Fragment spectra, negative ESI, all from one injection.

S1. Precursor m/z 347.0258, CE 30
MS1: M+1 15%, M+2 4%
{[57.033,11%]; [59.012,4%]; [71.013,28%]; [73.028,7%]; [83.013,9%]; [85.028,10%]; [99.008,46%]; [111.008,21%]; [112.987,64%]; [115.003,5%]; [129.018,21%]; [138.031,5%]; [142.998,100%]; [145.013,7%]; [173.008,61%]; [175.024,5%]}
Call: The ion is C12H11O12-. It comes off at 4.6 min.
Peaks:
- m/z 175.024 C6H7O6- (loss of C6H4O6)
- m/z 173.008 C6H5O6- (loss of C6H6O6)
- m/z 145.013 C5H5O5-
- m/z 142.998 C5H3O5-
- m/z 129.018 C5H5O4-
- m/z 115.003 C4H3O4-
- m/z 112.987 C4HO4-
- m/z 111.008 C5H3O3-
- m/z 99.008 C4H3O3-
- m/z 85.028 C4H5O2-
- m/z 83.013 C4H3O2-
- m/z 73.028 C3H5O2-
- m/z 71.013 C3H3O2-
- m/z 57.033 C3H5O-

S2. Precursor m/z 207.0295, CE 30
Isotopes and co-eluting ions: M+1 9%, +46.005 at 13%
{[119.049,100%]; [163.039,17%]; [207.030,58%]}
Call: Likely formula C10H8O5 ([M-H]-, ion C10H7O5-). It comes off at 4.6 min.
Peaks:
- m/z 207.030 C10H7O5- (precursor)
- m/z 163.039 C9H7O3- (loss of CO2)
- m/z 119.049 C8H7O- (loss of C2O4)
Structure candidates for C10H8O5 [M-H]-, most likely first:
- 4-(2-carboxyethenyl)-2-hydroxybenzoic acid, O=C(O)C=Cc1ccc(C(=O)O)c(O)c1: 8%
- 5-[(E)-2-carboxyethenyl]-2-hydroxybenzoic acid, O=C(O)C=Cc1ccc(O)c(C(=O)O)c1: 4%
- 2-(4-hydroxy-3-oxo-1H-2-benzofuran-1-yl)acetic acid, O=C(O)CC1OC(=O)c2c(O)cccc21: 4%
- none of these: 84%

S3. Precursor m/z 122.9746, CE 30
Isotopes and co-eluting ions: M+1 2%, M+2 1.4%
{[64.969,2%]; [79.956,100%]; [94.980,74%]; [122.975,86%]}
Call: Likely formula C2H4O4S ([M-H]-, ion C2H3O4S-). Likely class: Organic sulfonic acids and derivatives. It comes off at 4.6 min.
Peaks:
- m/z 122.975 C2H3O4S- (precursor)
- m/z 94.980 CH3O3S- (loss of CO)
Structure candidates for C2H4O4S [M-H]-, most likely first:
- Sulfoacetaldehyde, O=CCS(=O)(=O)O: 39%
- oxirane-2-sulfonic acid, O=S(=O)(O)C1CO1: 4%
- none of these: 57%

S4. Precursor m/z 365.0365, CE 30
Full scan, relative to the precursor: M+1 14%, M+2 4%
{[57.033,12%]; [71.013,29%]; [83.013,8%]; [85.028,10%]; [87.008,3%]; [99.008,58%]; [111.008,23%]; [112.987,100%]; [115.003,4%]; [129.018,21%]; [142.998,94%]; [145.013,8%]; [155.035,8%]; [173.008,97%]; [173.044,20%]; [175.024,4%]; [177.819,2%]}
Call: The ion is C12H13O13-. This ion alone may not settle the call. It comes off at 4.6 min.
Peaks:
- m/z 175.024 C6H7O6- (loss of C6H6O7)
- m/z 173.044 C7H9O5- (loss of C5H4O8)
- m/z 173.008 C6H5O6- (loss of C6H8O7)
- m/z 155.035 C7H7O4-
- m/z 145.013 C5H5O5-
- m/z 142.998 C5H3O5-
- m/z 129.018 C5H5O4-
- m/z 112.987 C4HO4-
- m/z 111.008 C5H3O3-
- m/z 99.008 C4H3O3-
- m/z 85.028 C4H5O2-
- m/z 83.013 C4H3O2-
- m/z 71.013 C3H3O2-
- m/z 57.033 C3H5O-

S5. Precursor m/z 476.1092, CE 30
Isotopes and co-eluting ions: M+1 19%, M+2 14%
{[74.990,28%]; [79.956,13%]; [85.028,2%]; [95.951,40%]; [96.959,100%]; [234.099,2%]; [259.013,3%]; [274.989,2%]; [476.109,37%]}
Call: Putatively (Methylsulfanyl)octyl glucosinolate (C16H31NO9S3, [M-H]-): CSCCCCCCCCC(=NOS(=O)(=O)O)SC1OC(CO)C(O)C(O)C1O. Belongs to Organic oxygen compounds > Organooxygen compounds. It comes off at 4.6 min.
Peaks:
- m/z 476.109 C16H30NO9S3- (precursor)
- m/z 274.989 C6H11O8S2-
- m/z 234.099 C10H20NOS2-
- m/z 96.959 HO4S- hydrogen sulfate
- m/z 85.028 C4H5O2-
- m/z 74.990 C2H3OS-

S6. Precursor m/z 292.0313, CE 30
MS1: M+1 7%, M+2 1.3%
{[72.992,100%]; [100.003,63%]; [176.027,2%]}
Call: Ion C9H10NO10-; neutral C9H11NO10, RDBE 5; structure open. It comes off at 4.6 min.
Peaks:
- m/z 100.003 C3H2NO3- (loss of C6H8O7)
- m/z 72.992 C2HO3-

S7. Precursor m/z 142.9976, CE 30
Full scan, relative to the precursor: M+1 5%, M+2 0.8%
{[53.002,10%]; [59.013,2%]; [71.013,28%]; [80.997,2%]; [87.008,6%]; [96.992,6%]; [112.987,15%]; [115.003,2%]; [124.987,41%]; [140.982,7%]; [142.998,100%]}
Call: The ion is C5H3O5-. It comes off at 4.6 min.
Peaks:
- m/z 142.998 C5H3O5- (precursor)
- m/z 115.003 C4H3O4- (loss of CO)
- m/z 112.987 C4HO4- (loss of CH2O)
- m/z 96.992 C4HO3- (loss of CH2O2)
- m/z 87.008 C3H3O3- (loss of C2O2)
- m/z 80.997 C4HO2- (loss of CH2O3)
- m/z 71.013 C3H3O2- (loss of C2O3)
- m/z 59.013 C2H3O2- (loss of C3O3)
- m/z 53.002 C3HO- (loss of C2H2O4)

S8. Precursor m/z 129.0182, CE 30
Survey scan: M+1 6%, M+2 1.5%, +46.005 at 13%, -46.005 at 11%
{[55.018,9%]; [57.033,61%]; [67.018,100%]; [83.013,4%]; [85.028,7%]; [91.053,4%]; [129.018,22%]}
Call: The ion is C5H5O4-. It comes off at 4.6 min.
Peaks:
- m/z 129.018 C5H5O4- (precursor)
- m/z 85.028 C4H5O2- (loss of CO2)
- m/z 67.018 C4H3O- (loss of CH2O3)
- m/z 57.033 C3H5O- (loss of C2O3)
- m/z 55.018 C3H3O- (loss of C2H2O3)

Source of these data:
Sample origin: Arabidopsis thaliana
MS platform: Thermo Q Exactive HF hybrid Orbitrap
Material: plant tissue
Method: HILIC amide, negative mode
Title: Arabidopsis Nit1 knockout metabolomics
